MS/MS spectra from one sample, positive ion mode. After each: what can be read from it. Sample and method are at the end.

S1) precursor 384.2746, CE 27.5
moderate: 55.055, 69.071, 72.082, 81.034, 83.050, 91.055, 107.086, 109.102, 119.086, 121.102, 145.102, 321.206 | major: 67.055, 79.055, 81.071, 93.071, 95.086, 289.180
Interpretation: Ion formula C21H38NO5+; adduct and structure open. (p = 1.00).
Peaks:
  55.055 C4H7+
  67.055 C5H7+
  69.071 C5H9+
  79.055 C6H7+
  81.034 C5H5O+
  81.071 C6H9+
  83.050 C5H7O+
  91.055 C7H7+
  93.071 C7H9+
  95.086 C7H11+
  107.086 C8H11+
  109.102 C8H13+
  119.086 C9H11+
  121.102 C9H13+
  145.102 C11H13+
  289.180 C18H25O3+ loss of C3H13NO2
  321.206 C19H29O4+ loss of C2H9NO

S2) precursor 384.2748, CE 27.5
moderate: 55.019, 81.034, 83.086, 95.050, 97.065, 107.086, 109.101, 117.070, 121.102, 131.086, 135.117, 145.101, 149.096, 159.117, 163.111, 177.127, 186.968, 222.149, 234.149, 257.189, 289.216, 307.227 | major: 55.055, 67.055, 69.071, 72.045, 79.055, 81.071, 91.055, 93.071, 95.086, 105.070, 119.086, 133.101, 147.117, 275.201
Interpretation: Ion formula C21H38NO5+; adduct and structure open. (p = 0.97).
Peaks:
  55.019 C3H3O+
  55.055 C4H7+
  67.055 C5H7+
  69.071 C5H9+
  79.055 C6H7+
  81.034 C5H5O+
  81.071 C6H9+
  83.086 C6H11+
  91.055 C7H7+
  93.071 C7H9+
  95.050 C6H7O+
  95.086 C7H11+
  97.065 C6H9O+
  105.070 C8H9+
  107.086 C8H11+
  109.101 C8H13+
  117.070 C9H9+
  119.086 C9H11+
  121.102 C9H13+
  131.086 C10H11+
  133.101 C10H13+
  135.117 C10H15+
  147.117 C11H15+
  149.096 C10H13O+
  159.117 C12H15+
  163.111 C11H15O+
  222.149 C13H20NO2+
  275.201 C18H27O2+
  289.216 C19H29O2+ loss of C2H9NO3
  307.227 C19H31O3+ loss of C2H7NO2

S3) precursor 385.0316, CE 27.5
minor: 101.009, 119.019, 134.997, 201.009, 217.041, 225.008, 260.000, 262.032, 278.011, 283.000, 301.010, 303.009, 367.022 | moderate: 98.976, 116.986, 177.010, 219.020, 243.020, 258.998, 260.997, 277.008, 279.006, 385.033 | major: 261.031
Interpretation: Not annotated.

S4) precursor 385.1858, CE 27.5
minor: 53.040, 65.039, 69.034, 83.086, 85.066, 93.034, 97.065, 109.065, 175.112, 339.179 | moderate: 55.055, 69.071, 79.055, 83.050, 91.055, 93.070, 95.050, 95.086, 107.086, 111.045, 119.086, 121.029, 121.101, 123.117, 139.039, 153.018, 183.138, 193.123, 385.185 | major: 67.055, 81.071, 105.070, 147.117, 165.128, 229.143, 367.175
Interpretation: Likely formula C19H28O8 ([M+H]+, ion C19H29O8+). (p = 0.94).
Peaks:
  53.040 C4H5+
  55.055 C4H7+
  65.039 C5H5+
  67.055 C5H7+
  69.034 C4H5O+
  69.071 C5H9+
  79.055 C6H7+
  81.071 C6H9+
  83.050 C5H7O+
  83.086 C6H11+
  85.066 C5H9O+
  91.055 C7H7+
  93.034 C6H5O+
  93.070 C7H9+
  95.050 C6H7O+
  95.086 C7H11+
  97.065 C6H9O+
  105.070 C8H9+
  107.086 C8H11+
  109.065 C7H9O+
  111.045 C6H7O2+
  119.086 C9H11+
  121.029 C7H5O2+
  121.101 C9H13+
  123.117 C9H15+
  139.039 C7H7O3+
  147.117 C11H15+
  153.018 C7H5O4+
  165.128 C11H17O+
  175.112 C12H15O+
  183.138 C11H19O2+
  193.123 C12H17O2+
  229.143 C12H21O4+
  385.185 C19H29O8+ (precursor)

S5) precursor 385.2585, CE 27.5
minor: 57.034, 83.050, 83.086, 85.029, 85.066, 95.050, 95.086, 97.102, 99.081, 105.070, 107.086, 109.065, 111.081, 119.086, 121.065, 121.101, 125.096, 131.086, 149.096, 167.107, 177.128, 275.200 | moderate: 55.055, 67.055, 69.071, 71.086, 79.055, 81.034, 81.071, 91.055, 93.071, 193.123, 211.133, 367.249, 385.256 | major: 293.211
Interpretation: Ion formula C21H37O6+; adduct and structure open. (p = 1.00).
Peaks:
  55.055 C4H7+
  57.034 C3H5O+
  67.055 C5H7+
  69.071 C5H9+
  71.086 C5H11+
  79.055 C6H7+
  81.034 C5H5O+
  81.071 C6H9+
  83.050 C5H7O+
  83.086 C6H11+
  85.029 C4H5O2+
  85.066 C5H9O+
  91.055 C7H7+
  93.071 C7H9+
  95.050 C6H7O+
  95.086 C7H11+
  97.102 C7H13+
  99.081 C6H11O+
  105.070 C8H9+
  107.086 C8H11+
  109.065 C7H9O+
  119.086 C9H11+
  121.065 C8H9O+
  121.101 C9H13+
  125.096 C8H13O+
  131.086 C10H11+
  149.096 C10H13O+
  167.107 C10H15O2+
  177.128 C12H17O+
  193.123 C12H17O2+
  211.133 C12H19O3+
  293.211 C18H29O3+ loss of C3H8O3
  367.249 C21H35O5+ loss of H2O
  385.256 C21H37O6+ (precursor)

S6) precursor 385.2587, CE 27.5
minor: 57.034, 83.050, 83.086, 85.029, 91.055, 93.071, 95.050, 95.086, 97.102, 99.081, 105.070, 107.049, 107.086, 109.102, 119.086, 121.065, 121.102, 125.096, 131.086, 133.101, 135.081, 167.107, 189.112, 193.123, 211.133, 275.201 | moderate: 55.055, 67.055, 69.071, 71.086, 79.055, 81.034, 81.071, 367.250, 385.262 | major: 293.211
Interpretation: Ion formula C21H37O6+; adduct and structure open. (p = 1.00).
Peaks:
  55.055 C4H7+
  57.034 C3H5O+
  67.055 C5H7+
  69.071 C5H9+
  71.086 C5H11+
  79.055 C6H7+
  81.034 C5H5O+
  81.071 C6H9+
  83.086 C6H11+
  85.029 C4H5O2+
  91.055 C7H7+
  93.071 C7H9+
  95.050 C6H7O+
  95.086 C7H11+
  97.102 C7H13+
  99.081 C6H11O+
  105.070 C8H9+
  107.086 C8H11+
  109.102 C8H13+
  119.086 C9H11+
  121.065 C8H9O+
  121.102 C9H13+
  125.096 C8H13O+
  131.086 C10H11+
  133.101 C10H13+
  167.107 C10H15O2+
  189.112 C9H17O4+
  193.123 C12H17O2+
  211.133 C12H19O3+
  275.201 C18H27O2+
  293.211 C18H29O3+ loss of C3H8O3
  367.250 C21H35O5+ loss of H2O
  385.262 C21H37O6+ (precursor)

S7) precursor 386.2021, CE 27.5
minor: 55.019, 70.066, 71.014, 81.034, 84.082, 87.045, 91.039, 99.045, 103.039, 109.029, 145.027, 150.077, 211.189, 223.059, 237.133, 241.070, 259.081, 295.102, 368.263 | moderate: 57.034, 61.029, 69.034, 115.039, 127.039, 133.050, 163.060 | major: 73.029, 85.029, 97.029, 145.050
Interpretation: Likely formula C15H28O10 ([M+NH4]+, ion C15H32NO10+). (p = 0.96).
Peaks:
  55.019 C3H3O+
  57.034 C3H5O+
  61.029 C2H5O2+
  69.034 C4H5O+
  73.029 C3H5O2+
  81.034 C5H5O+
  85.029 C4H5O2+
  91.039 C3H7O3+
  97.029 C5H5O2+
  99.045 C5H7O2+
  109.029 C6H5O2+
  115.039 C5H7O3+
  127.039 C6H7O3+
  133.050 C5H9O4+
  145.050 C6H9O4+
  163.060 C6H11O5+
  237.133 C10H21O6+
Ranked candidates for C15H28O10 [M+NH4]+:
  7% CCCCOC1OC(COC2OCC(O)C(O)C2O)C(O)C(O)C1O (in silico)
  5% CCC(C)OC1OC(COC2OCC(O)C(O)C2O)C(O)C(O)C1O (in silico)
  4% CC(C)COC1OC(COC2OCC(O)C(O)C2O)C(O)C(O)C1O (in silico)
  84% none of these

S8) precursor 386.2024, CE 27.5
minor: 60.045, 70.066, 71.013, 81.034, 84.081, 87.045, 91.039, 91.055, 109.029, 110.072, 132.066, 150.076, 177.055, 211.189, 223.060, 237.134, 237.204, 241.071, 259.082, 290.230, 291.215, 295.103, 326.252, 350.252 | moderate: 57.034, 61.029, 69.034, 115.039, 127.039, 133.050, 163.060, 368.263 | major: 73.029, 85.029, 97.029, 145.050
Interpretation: Likely formula C15H28O10 ([M+NH4]+, ion C15H32NO10+). (p = 0.98).
Peaks:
  57.034 C3H5O+
  61.029 C2H5O2+
  69.034 C4H5O+
  73.029 C3H5O2+
  81.034 C5H5O+
  85.029 C4H5O2+
  87.045 C4H7O2+
  91.039 C3H7O3+
  97.029 C5H5O2+
  109.029 C6H5O2+
  115.039 C5H7O3+
  127.039 C6H7O3+
  133.050 C5H9O4+
  145.050 C6H9O4+
  150.076 C5H12NO4+
  163.060 C6H11O5+
  177.055 C10H9O3+
  237.134 C10H21O6+

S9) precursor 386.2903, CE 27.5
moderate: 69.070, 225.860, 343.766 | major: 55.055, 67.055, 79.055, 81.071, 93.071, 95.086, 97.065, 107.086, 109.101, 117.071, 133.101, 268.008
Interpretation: Ion formula C21H40NO5+; adduct and structure open. Likely class: Fatty Acyls. (p = 1.00).
Peaks:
  55.055 C4H7+
  67.055 C5H7+
  69.070 C5H9+
  79.055 C6H7+
  81.071 C6H9+
  93.071 C7H9+
  95.086 C7H11+
  97.065 C6H9O+
  107.086 C8H11+
  109.101 C8H13+
  117.071 C9H9+
  133.101 C10H13+
Ranked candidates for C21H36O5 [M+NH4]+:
  41% Carboprost, CCCCCC(C)(O)C=CC1C(O)CC(O)C1CC=CCCCC(=O)O
  59% none of these

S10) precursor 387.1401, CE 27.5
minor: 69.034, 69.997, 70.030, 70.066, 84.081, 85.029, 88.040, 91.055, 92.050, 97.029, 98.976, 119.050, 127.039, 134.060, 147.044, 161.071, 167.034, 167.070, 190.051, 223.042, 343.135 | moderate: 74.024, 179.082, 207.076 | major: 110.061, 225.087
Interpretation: Likely formula C16H22N2O9 ([M+H]+, ion C16H23N2O9+). (p = 0.98).
Peaks:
  70.066 C4H8N+
  74.024 C2H4NO2+
  85.029 C4H5O2+
  88.040 C3H6NO2+
  110.061 C6H8NO+
  147.044 C9H7O2+
  161.071 C9H9N2O+
  179.082 C9H11N2O2+
  207.076 C10H11N2O3+
  225.087 C10H13N2O4+
Ranked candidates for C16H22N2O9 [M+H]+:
  15% 3-Hydroxykynurenine glucoside, Nc1c(OC2OC(CO)C(O)C(O)C2O)cccc1C(=O)CC(N)C(=O)O
  85% none of these

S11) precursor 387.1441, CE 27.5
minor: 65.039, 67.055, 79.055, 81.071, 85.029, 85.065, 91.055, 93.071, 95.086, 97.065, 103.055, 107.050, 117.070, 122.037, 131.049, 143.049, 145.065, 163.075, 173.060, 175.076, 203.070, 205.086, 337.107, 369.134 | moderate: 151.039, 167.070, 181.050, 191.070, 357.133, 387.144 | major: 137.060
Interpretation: Ion formula C21H23O7+; adduct and structure open. (p = 1.00).
Peaks:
  97.065 C6H9O+
  103.055 C8H7+
  131.049 C9H7O+
  137.060 C8H9O2+
  151.039 C8H7O3+
  163.075 C10H11O2+
  167.070 C9H11O3+
  181.050 C9H9O4+
  191.070 C11H11O3+
  387.144 C21H23O7+ (precursor)

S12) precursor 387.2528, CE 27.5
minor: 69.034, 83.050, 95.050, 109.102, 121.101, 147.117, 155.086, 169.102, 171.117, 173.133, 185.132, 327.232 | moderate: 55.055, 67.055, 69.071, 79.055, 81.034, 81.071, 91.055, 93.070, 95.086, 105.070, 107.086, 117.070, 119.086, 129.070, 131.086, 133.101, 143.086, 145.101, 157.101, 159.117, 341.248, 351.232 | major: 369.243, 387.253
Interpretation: Ion formula C24H35O4+; adduct and structure open. (p = 1.00).
Peaks:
  55.055 C4H7+
  67.055 C5H7+
  69.034 C4H5O+
  69.071 C5H9+
  79.055 C6H7+
  81.034 C5H5O+
  81.071 C6H9+
  83.050 C5H7O+
  91.055 C7H7+
  93.070 C7H9+
  95.050 C6H7O+
  95.086 C7H11+
  105.070 C8H9+
  107.086 C8H11+
  109.102 C8H13+
  117.070 C9H9+
  119.086 C9H11+
  121.101 C9H13+
  129.070 C10H9+
  131.086 C10H11+
  133.101 C10H13+
  143.086 C11H11+
  145.101 C11H13+
  147.117 C11H15+
  155.086 C12H11+
  157.101 C12H13+
  159.117 C12H15+
  169.102 C13H13+
  171.117 C13H15+
  173.133 C13H17+
  185.132 C14H17+
  341.248 C23H33O2+ loss of CH2O2
  369.243 C24H33O3+ loss of H2O
  387.253 C24H35O4+ (precursor)

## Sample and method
Organism listed for the study: Broussonetia papyrifera
Instrument: Q Exactive
Study: Reference metabolome of Broussonetia papyrifera, several tissues, redundant spectra removed
